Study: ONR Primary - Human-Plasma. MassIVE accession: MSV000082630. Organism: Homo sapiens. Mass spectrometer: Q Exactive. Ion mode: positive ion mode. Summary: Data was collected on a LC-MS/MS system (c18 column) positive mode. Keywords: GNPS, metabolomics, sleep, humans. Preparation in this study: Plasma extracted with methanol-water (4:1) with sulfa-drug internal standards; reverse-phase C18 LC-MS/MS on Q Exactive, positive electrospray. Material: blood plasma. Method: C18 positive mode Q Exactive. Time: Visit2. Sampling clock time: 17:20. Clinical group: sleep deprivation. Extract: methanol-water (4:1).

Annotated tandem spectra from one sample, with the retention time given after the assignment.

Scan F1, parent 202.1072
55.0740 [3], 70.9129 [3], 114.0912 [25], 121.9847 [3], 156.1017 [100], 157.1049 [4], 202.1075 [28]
Likely formula C9H15NO4 ([M+H]+, ion C9H16NO4+). Likely class: Carboxylic acids and derivatives. Confidence 0.98. Observed at 2.4 min.
Peaks: m/z 114.0912 C6H12NO+ (loss of C3H4O3) | m/z 156.1017 C8H14NO2+ (loss of CH2O2) | m/z 202.1075 precursor

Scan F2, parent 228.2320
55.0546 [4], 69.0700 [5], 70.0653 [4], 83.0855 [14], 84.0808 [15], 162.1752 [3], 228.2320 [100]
Likely formula C14H29NO ([M+H]+, ion C14H30NO+). Confidence 0.81. Observed at 7.8 min.
Peaks: m/z 55.0546 C4H7+ (loss of C10H23NO) | m/z 69.0700 C5H9+ (loss of C9H21NO) | m/z 70.0653 C4H8N+ (loss of C10H22O) | m/z 83.0855 C6H11+ (loss of C8H19NO) | m/z 84.0808 C5H10N+ (loss of C9H20O) | m/z 228.2320 precursor

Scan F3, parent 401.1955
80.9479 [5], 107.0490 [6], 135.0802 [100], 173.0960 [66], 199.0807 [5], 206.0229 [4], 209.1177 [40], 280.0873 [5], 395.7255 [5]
Best ion formula, uncertain: C23H29O6+. Likely class: Benzene and substituted derivatives. Confidence 0.79. Observed at 4.6 min.
Peaks: m/z 107.0490 C7H7O+ | m/z 135.0802 C9H11O+ | m/z 173.0960 C12H13O+ | m/z 209.1177 C12H17O3+ (loss of C11H12O3)

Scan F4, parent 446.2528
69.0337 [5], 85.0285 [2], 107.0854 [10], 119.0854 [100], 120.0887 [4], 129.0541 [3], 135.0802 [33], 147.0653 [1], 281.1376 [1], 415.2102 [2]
Likely formula C25H32O6 ([M+NH4]+, ion C25H36NO6+). Confidence 0.90. Observed at 5.6 min.
Candidates for C25H32O6 [M+NH4]+, with the chance of each: Cc1ccc(C2OC(C(O)CO)C3OC(c4ccc(C)c(C)c4)OC(C)C3O2)cc1C: 13% | Cc1ccc(C2OC3COC(c4ccc(C(C)C)cc4)OC3C(C(O)CO)O2)cc1C: 9% | Cc1ccc(C2OCC3OC(c4ccc(C(C)C)cc4)OC(C(O)CO)C3O2)cc1C: 5% | not listed: 73%
Peaks: m/z 69.0337 C4H5O+ | m/z 107.0854 C8H11+ | m/z 119.0854 C9H11+ | m/z 135.0802 C9H11O+

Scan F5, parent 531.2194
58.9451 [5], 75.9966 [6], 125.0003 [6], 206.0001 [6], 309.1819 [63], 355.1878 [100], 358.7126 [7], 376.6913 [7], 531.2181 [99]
Likely formula C26H36O10 ([M+Na]+, ion C26H36NaO10+). Confidence 0.96. Observed at 5.2 min.
Candidates for C26H36O10 [M+Na]+, with the chance of each: CC12CCC(=O)C=C1CCC1C2CCC2(C)C1CCC2(O)C(=O)OC1OC(C(=O)O)C(O)C(O)C1O (in silico): 17% | not listed: 83%
Peaks: m/z 309.1819 C19H26NaO2+ | m/z 355.1878 C20H28NaO4+ (loss of C6H8O6) | m/z 531.2181 precursor

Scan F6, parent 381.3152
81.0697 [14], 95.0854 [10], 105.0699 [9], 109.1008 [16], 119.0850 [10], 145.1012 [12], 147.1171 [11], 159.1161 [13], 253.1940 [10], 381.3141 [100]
Ion formula C27H41O+; adduct and structure open. Likely class: Steroids and steroid derivatives. Confidence 1.00. Observed at 4.6 min.
Peaks: m/z 81.0697 C6H9+ | m/z 95.0854 C7H11+ | m/z 105.0699 C8H9+ | m/z 109.1008 C8H13+ | m/z 119.0850 C9H11+ | m/z 145.1012 C11H13+ | m/z 147.1171 C11H15+ | m/z 159.1161 C12H15+ | m/z 253.1940 C19H25+ (loss of C8H16O) | m/z 381.3141 precursor

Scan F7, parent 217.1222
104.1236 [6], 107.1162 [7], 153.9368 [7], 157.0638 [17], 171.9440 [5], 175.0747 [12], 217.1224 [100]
Ion formula C14H17O2+; adduct and structure open. Confidence 0.92. Observed at 5.2 min.
Peaks: m/z 157.0638 C11H9O+ (loss of C3H8O) | m/z 175.0747 C11H11O2+ (loss of C3H6) | m/z 217.1224 precursor

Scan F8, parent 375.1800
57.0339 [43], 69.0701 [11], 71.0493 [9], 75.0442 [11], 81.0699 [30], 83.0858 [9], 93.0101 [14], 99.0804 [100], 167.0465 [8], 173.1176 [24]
Best formula C21H26O6 as [M+H]+; not identified further. Observed at 2.8 min.
Peaks: m/z 57.0339 C3H5O+ | m/z 69.0701 C5H9+ | m/z 71.0493 C4H7O+ | m/z 75.0442 C3H7O2+ | m/z 81.0699 C6H9+ | m/z 83.0858 C6H11+ | m/z 99.0804 C6H11O+ | m/z 173.1176 C9H17O3+
